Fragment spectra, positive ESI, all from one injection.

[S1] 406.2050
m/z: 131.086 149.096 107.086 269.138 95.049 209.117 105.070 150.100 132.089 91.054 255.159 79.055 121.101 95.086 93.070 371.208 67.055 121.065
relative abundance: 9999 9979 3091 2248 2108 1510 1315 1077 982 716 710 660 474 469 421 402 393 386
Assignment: Ion C18H32NO9+, likely [M+NH4]+ of C18H28O9; structure open. Confidence 0.99. It comes off at 2.9 min.
Annotated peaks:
  m/z 269.138 C14H21O5+
  m/z 255.159 C14H23O4+
  m/z 209.117 C12H17O3+
  m/z 149.096 C10H13O+
  m/z 131.086 C10H11+
  m/z 121.101 C9H13+
  m/z 107.086 C8H11+
  m/z 105.070 C8H9+
  m/z 95.086 C7H11+
  m/z 95.049 C6H7O+
  m/z 93.070 C7H9+
  m/z 91.054 C7H7+
  m/z 79.055 C6H7+

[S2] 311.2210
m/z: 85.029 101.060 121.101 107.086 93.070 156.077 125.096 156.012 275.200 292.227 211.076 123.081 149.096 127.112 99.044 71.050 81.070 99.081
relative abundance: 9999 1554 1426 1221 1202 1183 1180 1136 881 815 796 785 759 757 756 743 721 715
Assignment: Ion formula C18H31O4+; adduct and structure open. Confidence 0.99. It comes off at 2.6 min.
Annotated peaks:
  m/z 275.200 C18H27O2+ (loss of 2 H2O)
  m/z 149.096 C10H13O+
  m/z 127.112 C8H15O+
  m/z 125.096 C8H13O+
  m/z 123.081 C8H11O+
  m/z 121.101 C9H13+
  m/z 107.086 C8H11+
  m/z 101.060 C5H9O2+
  m/z 99.081 C6H11O+
  m/z 99.044 C5H7O2+
  m/z 93.070 C7H9+
  m/z 85.029 C4H5O2+
  m/z 81.070 C6H9+
  m/z 71.050 C4H7O+

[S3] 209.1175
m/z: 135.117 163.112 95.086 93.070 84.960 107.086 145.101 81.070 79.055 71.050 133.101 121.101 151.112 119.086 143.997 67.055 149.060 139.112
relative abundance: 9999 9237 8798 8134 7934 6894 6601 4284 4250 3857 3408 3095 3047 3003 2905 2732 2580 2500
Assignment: Ion formula C12H17O3+; adduct and structure open. Confidence 1.00. It comes off at 2.7 min.
Annotated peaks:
  m/z 163.112 C11H15O+ (loss of CH2O2)
  m/z 151.112 C10H15O+ (loss of C2H2O2)
  m/z 149.060 C9H9O2+ (loss of C3H8O)
  m/z 145.101 C11H13+ (loss of CH2O2 + H2O)
  m/z 139.112 C9H15O+ (loss of C3H2O2)
  m/z 135.117 C10H15+ (loss of C2H2O3)
  m/z 133.101 C10H13+ (loss of C2H4O3)
  m/z 121.101 C9H13+ (loss of C3H4O3)
  m/z 119.086 C9H11+ (loss of C3H6O3)
  m/z 107.086 C8H11+
  m/z 95.086 C7H11+
  m/z 93.070 C7H9+
  m/z 81.070 C6H9+
  m/z 79.055 C6H7+
  m/z 71.050 C4H7O+
  m/z 67.055 C5H7+

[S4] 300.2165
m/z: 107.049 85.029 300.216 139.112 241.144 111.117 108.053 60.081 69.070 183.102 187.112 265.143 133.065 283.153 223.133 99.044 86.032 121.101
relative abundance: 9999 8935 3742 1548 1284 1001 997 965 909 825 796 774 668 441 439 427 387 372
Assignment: Level 3: CAR 9:1 | C16H29NO4 | [M+H]+. It comes off at 2.6 min.
Annotated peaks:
  m/z 300.216 C16H30NO4+ precursor
  m/z 241.144 C13H21O4+ (loss of C3H9N)
  m/z 223.133 C13H19O3+ (loss of C3H11NO)
  m/z 187.112 C13H15O+
  m/z 183.102 C10H15O3+
  m/z 139.112 C9H15O+
  m/z 133.065 C9H9O+
  m/z 111.117 C8H15+
  m/z 107.049 C7H7O+
  m/z 99.044 C5H7O2+
  m/z 85.029 C4H5O2+
  m/z 69.070 C5H9+
  m/z 60.081 C3H10N+

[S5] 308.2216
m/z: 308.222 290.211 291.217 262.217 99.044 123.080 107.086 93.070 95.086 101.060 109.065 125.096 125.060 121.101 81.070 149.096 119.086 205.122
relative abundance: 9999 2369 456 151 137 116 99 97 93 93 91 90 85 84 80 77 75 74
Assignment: Ion C18H30NO3+, likely [M+H]+ of C18H29NO3; structure open. Confidence 0.92. It comes off at 2.7 min.
Ranked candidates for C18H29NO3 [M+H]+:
  0.06 1-hydroxy-12-(5-hydroxy-6-methylpyridin-2-yl)dodecan-6-one, Cc1nc(CCCCCCC(=O)CCCCCO)ccc1O
  0.04 12-(4-hydroxyanilino)dodecanoic acid, O=C(O)CCCCCCCCCCCNc1ccc(O)cc1
  0.03 O=C(O)CC1(CN2CC3(CCCCC3)CC2=O)CCCCC1
  0.87 other
Annotated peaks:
  m/z 308.222 C18H30NO3+ precursor
  m/z 290.211 C18H28NO2+ (loss of H2O)
  m/z 262.217 C17H28NO+ (loss of CH2O2)
  m/z 123.080 C8H11O+
  m/z 107.086 C8H11+
  m/z 99.044 C5H7O2+
  m/z 93.070 C7H9+

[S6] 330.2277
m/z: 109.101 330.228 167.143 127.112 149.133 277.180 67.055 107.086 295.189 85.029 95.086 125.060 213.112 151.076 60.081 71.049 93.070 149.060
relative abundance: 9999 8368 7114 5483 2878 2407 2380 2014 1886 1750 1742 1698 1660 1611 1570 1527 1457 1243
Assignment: Ion formula C17H32NO5+; adduct and structure open. Confidence 0.93. It comes off at 2.5 min.
Annotated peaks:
  m/z 330.228 C17H32NO5+ precursor
  m/z 295.189 C17H27O4+ (loss of H2O + NH3)
  m/z 277.180 C17H25O3+ (loss of 2 H2O + NH3)
  m/z 213.112 C11H17O4+
  m/z 167.143 C11H19O+
  m/z 151.076 C9H11O2+
  m/z 149.133 C11H17+
  m/z 149.060 C9H9O2+
  m/z 127.112 C8H15O+
  m/z 125.060 C7H9O2+
  m/z 109.101 C8H13+
  m/z 107.086 C8H11+
  m/z 95.086 C7H11+
  m/z 93.070 C7H9+
  m/z 85.029 C4H5O2+
  m/z 71.049 C4H7O+
  m/z 67.055 C5H7+

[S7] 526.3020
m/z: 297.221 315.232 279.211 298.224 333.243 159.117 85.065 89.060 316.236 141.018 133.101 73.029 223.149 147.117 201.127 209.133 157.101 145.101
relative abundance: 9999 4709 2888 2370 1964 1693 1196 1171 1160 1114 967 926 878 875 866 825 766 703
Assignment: Ion C27H44NO9+, likely [M+NH4]+ of C27H40O9; structure open. Likely class: Steroids and steroid derivatives. Confidence 0.99. It comes off at 2.6 min.
Annotated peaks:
  m/z 333.243 C21H33O3+
  m/z 315.232 C21H31O2+
  m/z 297.221 C21H29O+
  m/z 279.211 C21H27+
  m/z 223.149 C17H19+
  m/z 209.133 C16H17+
  m/z 201.127 C14H17O+
  m/z 159.117 C12H15+
  m/z 157.101 C12H13+
  m/z 147.117 C11H15+
  m/z 145.101 C11H13+
  m/z 141.018 C6H5O4+
  m/z 133.101 C10H13+
  m/z 89.060 C4H9O2+
  m/z 85.065 C5H9O+
  m/z 73.029 C3H5O2+

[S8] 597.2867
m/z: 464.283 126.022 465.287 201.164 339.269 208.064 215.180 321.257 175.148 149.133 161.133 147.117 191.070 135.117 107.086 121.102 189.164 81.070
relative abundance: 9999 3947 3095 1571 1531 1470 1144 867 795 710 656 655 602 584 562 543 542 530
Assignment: [M+NH4]+ of C26H45NO9S2: Taurochenodeoxycholic acid 3-sulfate, CC(CCC(=O)NCCS(=O)(=O)O)C1CCC2C3C(O)CC4CC(OS(=O)(=O)O)CCC4(C)C3CCC12C, or an isomer much like it. Likely class: Steroids and steroid derivatives. Confidence 0.91. It comes off at 2.7 min.
Ranked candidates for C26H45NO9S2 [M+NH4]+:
  0.38 Taurochenodeoxycholic acid 3-sulfate, CC(CCC(=O)NCCS(=O)(=O)O)C1CCC2C3C(O)CC4CC(OS(=O)(=O)O)CCC4(C)C3CCC12C
  0.12 Taurochenodeoxycholic acid 7-sulfate, CC(CCC(=O)NCCS(=O)(=O)O)C1CCC2C3C(OS(=O)(=O)O)CC4CC(O)CCC4(C)C3CCC12C
  0.09 taurodeoxycholic acid 3-sulfate, CC(CCC(=O)NCCS(=O)(=O)O)C1CCC2C3CCC4CC(OS(=O)(=O)O)CCC4(C)C3CC(O)C12C
  0.41 other
Annotated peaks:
  m/z 339.269 C24H35O+
  m/z 215.180 C16H23+
  m/z 208.064 C7H14NO4S+
  m/z 201.164 C15H21+
  m/z 191.070 C11H11O3+
  m/z 189.164 C14H21+
  m/z 175.148 C13H19+
  m/z 161.133 C12H17+
  m/z 149.133 C11H17+
  m/z 147.117 C11H15+
  m/z 135.117 C10H15+
  m/z 126.022 C2H8NO3S+
  m/z 121.102 C9H13+
  m/z 107.086 C8H11+
  m/z 81.070 C6H9+

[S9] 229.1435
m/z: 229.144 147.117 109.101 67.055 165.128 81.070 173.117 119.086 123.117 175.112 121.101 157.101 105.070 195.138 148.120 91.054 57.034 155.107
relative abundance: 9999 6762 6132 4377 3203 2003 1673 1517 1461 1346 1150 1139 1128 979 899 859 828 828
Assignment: [M+H]+ of C12H20O4. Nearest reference: FA 12:2;O2; the fit is partial. Class: fatty acid. It comes off at 2.8 min.
Annotated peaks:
  m/z 229.144 C12H21O4+ precursor
  m/z 175.112 C12H15O+ (loss of 3 H2O)
  m/z 165.128 C11H17O+ (loss of CH2O2 + H2O)
  m/z 157.101 C12H13+ (loss of H8O4)
  m/z 147.117 C11H15+ (loss of CH6O4)
  m/z 123.117 C9H15+
  m/z 121.101 C9H13+
  m/z 119.086 C9H11+
  m/z 109.101 C8H13+
  m/z 105.070 C8H9+
  m/z 91.054 C7H7+
  m/z 81.070 C6H9+
  m/z 67.055 C5H7+
  m/z 57.034 C3H5O+

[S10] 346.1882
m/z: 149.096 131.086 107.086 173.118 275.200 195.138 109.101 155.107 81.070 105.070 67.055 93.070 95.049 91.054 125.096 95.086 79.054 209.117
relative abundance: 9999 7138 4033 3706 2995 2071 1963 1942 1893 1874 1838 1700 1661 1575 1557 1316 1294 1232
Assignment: Ion C16H28NO7+, likely [M+NH4]+ of C16H24O7; structure open. Confidence 0.98. It comes off at 2.8 min.
Annotated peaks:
  m/z 209.117 C12H17O3+
  m/z 195.138 C12H19O2+
  m/z 173.118 C9H17O3+
  m/z 155.107 C9H15O2+
  m/z 149.096 C10H13O+
  m/z 131.086 C10H11+
  m/z 125.096 C8H13O+
  m/z 109.101 C8H13+
  m/z 107.086 C8H11+
  m/z 105.070 C8H9+
  m/z 95.086 C7H11+
  m/z 95.049 C6H7O+
  m/z 93.070 C7H9+
  m/z 91.054 C7H7+
  m/z 81.070 C6H9+
  m/z 79.054 C6H7+
  m/z 67.055 C5H7+

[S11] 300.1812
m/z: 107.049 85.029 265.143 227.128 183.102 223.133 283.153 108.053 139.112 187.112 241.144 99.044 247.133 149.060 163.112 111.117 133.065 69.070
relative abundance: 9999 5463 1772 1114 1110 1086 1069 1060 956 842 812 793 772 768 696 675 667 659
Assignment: acylcarnitine; CAR 8:2;O; C15H25NO5; [M+H]+. The places of the oxygens and of any double bond are not determined. It comes off at 2.6 min.
Annotated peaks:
  m/z 283.153 C15H23O5+ (loss of NH3)
  m/z 265.143 C15H21O4+ (loss of H2O + NH3)
  m/z 247.133 C15H19O3+ (loss of 2 H2O + NH3)
  m/z 241.144 C13H21O4+ (loss of C2H5NO)
  m/z 227.128 C12H19O4+ (loss of C3H7NO)
  m/z 223.133 C13H19O3+ (loss of C2H7NO2)
  m/z 187.112 C13H15O+
  m/z 183.102 C10H15O3+
  m/z 163.112 C11H15O+
  m/z 149.060 C9H9O2+
  m/z 139.112 C9H15O+
  m/z 133.065 C9H9O+
  m/z 111.117 C8H15+
  m/z 107.049 C7H7O+
  m/z 99.044 C5H7O2+
  m/z 85.029 C4H5O2+
  m/z 69.070 C5H9+

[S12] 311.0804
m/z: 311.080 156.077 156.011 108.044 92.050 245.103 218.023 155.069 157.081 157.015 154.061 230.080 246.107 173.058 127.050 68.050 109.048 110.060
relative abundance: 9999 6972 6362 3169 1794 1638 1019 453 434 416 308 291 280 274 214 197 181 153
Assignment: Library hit: Sulfadimethoxine; C12H14N4O4S; [M+H]+; N(c1cc(OC)nc(OC)n1)S(=O)(=O)c1ccc(N)cc1. The spectrum does not separate it from Sulfadoxine (COc1ncnc(NS(=O)(=O)c2ccc(N)cc2)c1OC). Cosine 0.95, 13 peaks. It comes off at 2.6 min.
Annotated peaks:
  m/z 311.080 C12H15N4O4S+ precursor
  m/z 245.103 C12H13N4O2+ (loss of H2O2S)
  m/z 218.023 C6H8N3O4S+ (loss of C6H7N)
  m/z 156.077 C6H10N3O2+
  m/z 156.011 C6H6NO2S+
  m/z 154.061 C6H8N3O2+
  m/z 127.050 C5H7N2O2+
  m/z 110.060 C6H8NO+
  m/z 108.044 C6H6NO+
  m/z 92.050 C6H6N+

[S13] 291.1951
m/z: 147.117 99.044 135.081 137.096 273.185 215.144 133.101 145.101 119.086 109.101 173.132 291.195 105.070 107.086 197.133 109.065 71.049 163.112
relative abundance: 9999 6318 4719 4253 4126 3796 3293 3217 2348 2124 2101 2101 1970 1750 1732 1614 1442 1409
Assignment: Ion formula C18H27O3+; adduct and structure open. Confidence 1.00. It comes off at 2.6 min.
Annotated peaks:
  m/z 291.195 C18H27O3+ precursor
  m/z 273.185 C18H25O2+ (loss of H2O)
  m/z 215.144 C15H19O+ (loss of C3H8O2)
  m/z 197.133 C15H17+ (loss of C3H10O3)
  m/z 173.132 C13H17+
  m/z 163.112 C11H15O+
  m/z 147.117 C11H15+
  m/z 145.101 C11H13+
  m/z 137.096 C9H13O+
  m/z 135.081 C9H11O+
  m/z 133.101 C10H13+
  m/z 119.086 C9H11+
  m/z 109.101 C8H13+
  m/z 109.065 C7H9O+
  m/z 107.086 C8H11+
  m/z 105.070 C8H9+
  m/z 99.044 C5H7O2+
  m/z 71.049 C4H7O+

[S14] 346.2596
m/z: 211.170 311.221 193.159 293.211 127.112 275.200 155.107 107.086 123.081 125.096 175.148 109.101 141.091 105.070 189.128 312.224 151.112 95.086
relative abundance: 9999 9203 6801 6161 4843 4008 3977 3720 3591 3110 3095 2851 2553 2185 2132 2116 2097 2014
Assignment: Ion C18H36NO5+, likely [M+NH4]+ of C18H32O5; structure open. Confidence 0.92. It comes off at 2.7 min.
Annotated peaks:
  m/z 311.221 C18H31O4+ (loss of H2O + NH3)
  m/z 293.211 C18H29O3+ (loss of 2 H2O + NH3)
  m/z 275.200 C18H27O2+ (loss of H9NO3)
  m/z 211.170 C13H23O2+
  m/z 189.128 C13H17O+
  m/z 175.148 C13H19+
  m/z 155.107 C9H15O2+
  m/z 151.112 C10H15O+
  m/z 141.091 C8H13O2+
  m/z 127.112 C8H15O+
  m/z 125.096 C8H13O+
  m/z 123.081 C8H11O+
  m/z 109.101 C8H13+
  m/z 107.086 C8H11+
  m/z 105.070 C8H9+
  m/z 95.086 C7H11+

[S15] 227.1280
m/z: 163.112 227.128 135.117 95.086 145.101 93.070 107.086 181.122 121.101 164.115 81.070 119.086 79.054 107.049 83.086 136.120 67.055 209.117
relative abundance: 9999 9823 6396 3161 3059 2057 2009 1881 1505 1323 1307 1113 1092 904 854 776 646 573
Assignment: Level 3: related to the [M+H]+ ion of Dodecanedioic acid, O=C(O)CCCCCCCCCCC(=O)O, with -H4 (-4.0313 Da). Likely C12H18O4, observed as [M+H]+. The link is tentative. It comes off at 2.7 min.
Annotated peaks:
  m/z 227.128 C12H19O4+ precursor
  m/z 209.117 C12H17O3+ (loss of H2O)
  m/z 181.122 C11H17O2+ (loss of CH2O2)
  m/z 163.112 C11H15O+ (loss of CH2O2 + H2O)
  m/z 145.101 C11H13+ (loss of CH6O4)
  m/z 135.117 C10H15+ (loss of C2H4O4)
  m/z 121.101 C9H13+
  m/z 119.086 C9H11+
  m/z 107.086 C8H11+
  m/z 107.049 C7H7O+
  m/z 95.086 C7H11+
  m/z 93.070 C7H9+
  m/z 83.086 C6H11+
  m/z 81.070 C6H9+
  m/z 79.054 C6H7+
  m/z 67.055 C5H7+

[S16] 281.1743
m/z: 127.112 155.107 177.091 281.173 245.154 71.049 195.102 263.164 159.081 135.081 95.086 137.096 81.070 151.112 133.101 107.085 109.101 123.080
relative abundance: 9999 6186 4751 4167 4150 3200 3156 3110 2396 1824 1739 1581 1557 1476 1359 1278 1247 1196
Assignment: Ion formula C16H25O4+; adduct and structure open. Confidence 0.99. It comes off at 2.8 min.
Annotated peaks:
  m/z 281.173 C16H25O4+ precursor
  m/z 263.164 C16H23O3+ (loss of H2O)
  m/z 245.154 C16H21O2+ (loss of 2 H2O)
  m/z 195.102 C11H15O3+ (loss of C5H10O)
  m/z 177.091 C11H13O2+
  m/z 155.107 C9H15O2+
  m/z 151.112 C10H15O+
  m/z 137.096 C9H13O+
  m/z 135.081 C9H11O+
  m/z 133.101 C10H13+
  m/z 127.112 C8H15O+
  m/z 123.080 C8H11O+
  m/z 109.101 C8H13+
  m/z 107.085 C8H11+
  m/z 95.086 C7H11+
  m/z 81.070 C6H9+
  m/z 71.049 C4H7O+

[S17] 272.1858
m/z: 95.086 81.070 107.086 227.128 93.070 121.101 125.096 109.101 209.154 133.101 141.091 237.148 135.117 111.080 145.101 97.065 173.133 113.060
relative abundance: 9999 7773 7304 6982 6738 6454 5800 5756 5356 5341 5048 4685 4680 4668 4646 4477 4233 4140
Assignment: Ion formula C14H26NO4+; adduct and structure open. Confidence 0.99. It comes off at 2.7 min.
Annotated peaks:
  m/z 237.148 C14H21O3+ (loss of H2O + NH3)
  m/z 227.128 C12H19O4+ (loss of C2H7N)
  m/z 209.154 C13H21O2+ (loss of CH5NO2)
  m/z 173.133 C13H17+ (loss of CH9NO4)
  m/z 145.101 C11H13+
  m/z 141.091 C8H13O2+
  m/z 135.117 C10H15+
  m/z 133.101 C10H13+
  m/z 125.096 C8H13O+
  m/z 121.101 C9H13+
  m/z 113.060 C6H9O2+
  m/z 111.080 C7H11O+
  m/z 109.101 C8H13+
  m/z 107.086 C8H11+
  m/z 97.065 C6H9O+
  m/z 95.086 C7H11+
  m/z 93.070 C7H9+
  m/z 81.070 C6H9+

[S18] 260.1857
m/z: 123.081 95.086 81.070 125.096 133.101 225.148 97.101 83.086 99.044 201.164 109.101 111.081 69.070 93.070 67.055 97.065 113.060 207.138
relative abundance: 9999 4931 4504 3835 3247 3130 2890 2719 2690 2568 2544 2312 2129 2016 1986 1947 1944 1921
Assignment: Ion C13H26NO4+, likely [M+NH4]+ of C13H22O4; structure open. Confidence 0.97. It comes off at 2.7 min.
Annotated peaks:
  m/z 225.148 C13H21O3+ (loss of H2O + NH3)
  m/z 207.138 C13H19O2+ (loss of 2 H2O + NH3)
  m/z 133.101 C10H13+
  m/z 125.096 C8H13O+
  m/z 123.081 C8H11O+
  m/z 113.060 C6H9O2+
  m/z 111.081 C7H11O+
  m/z 109.101 C8H13+
  m/z 99.044 C5H7O2+
  m/z 97.101 C7H13+
  m/z 97.065 C6H9O+
  m/z 95.086 C7H11+
  m/z 93.070 C7H9+
  m/z 83.086 C6H11+
  m/z 81.070 C6H9+
  m/z 69.070 C5H9+
  m/z 67.055 C5H7+

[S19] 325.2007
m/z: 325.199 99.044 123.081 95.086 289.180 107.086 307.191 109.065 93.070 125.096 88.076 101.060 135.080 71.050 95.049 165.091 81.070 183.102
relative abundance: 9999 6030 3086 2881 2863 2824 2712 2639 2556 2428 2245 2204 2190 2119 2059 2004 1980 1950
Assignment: Ion formula C18H29O5+; adduct and structure open. Confidence 1.00. It comes off at 2.6 min.
Annotated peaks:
  m/z 325.199 C18H29O5+ precursor
  m/z 307.191 C18H27O4+ (loss of H2O)
  m/z 289.180 C18H25O3+ (loss of 2 H2O)
  m/z 183.102 C10H15O3+
  m/z 165.091 C10H13O2+
  m/z 135.080 C9H11O+
  m/z 125.096 C8H13O+
  m/z 123.081 C8H11O+
  m/z 109.065 C7H9O+
  m/z 107.086 C8H11+
  m/z 101.060 C5H9O2+
  m/z 99.044 C5H7O2+
  m/z 95.086 C7H11+
  m/z 95.049 C6H7O+
  m/z 93.070 C7H9+
  m/z 81.070 C6H9+
  m/z 71.050 C4H7O+

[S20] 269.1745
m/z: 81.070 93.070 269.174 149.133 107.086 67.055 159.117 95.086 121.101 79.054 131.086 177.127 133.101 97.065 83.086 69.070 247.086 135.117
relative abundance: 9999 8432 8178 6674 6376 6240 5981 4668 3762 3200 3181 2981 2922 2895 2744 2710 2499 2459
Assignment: Ion formula C15H25O4+; adduct and structure open. Confidence 1.00. It comes off at 2.8 min.
Annotated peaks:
  m/z 269.174 C15H25O4+ precursor
  m/z 177.127 C12H17O+ (loss of C3H8O3)
  m/z 159.117 C12H15+
  m/z 149.133 C11H17+
  m/z 135.117 C10H15+
  m/z 133.101 C10H13+
  m/z 131.086 C10H11+
  m/z 121.101 C9H13+
  m/z 107.086 C8H11+
  m/z 97.065 C6H9O+
  m/z 95.086 C7H11+
  m/z 93.070 C7H9+
  m/z 83.086 C6H11+
  m/z 81.070 C6H9+
  m/z 79.054 C6H7+
  m/z 69.070 C5H9+
  m/z 67.055 C5H7+

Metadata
Organism or sample type: Homo sapiens
Acquired on: Q Exactive
Study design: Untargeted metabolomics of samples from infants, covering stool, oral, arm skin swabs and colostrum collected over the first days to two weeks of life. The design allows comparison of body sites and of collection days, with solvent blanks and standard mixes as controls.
Material: feces
Time: day 5
Method: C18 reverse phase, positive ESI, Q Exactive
Extract: ethanol-water (9:1)
Accession: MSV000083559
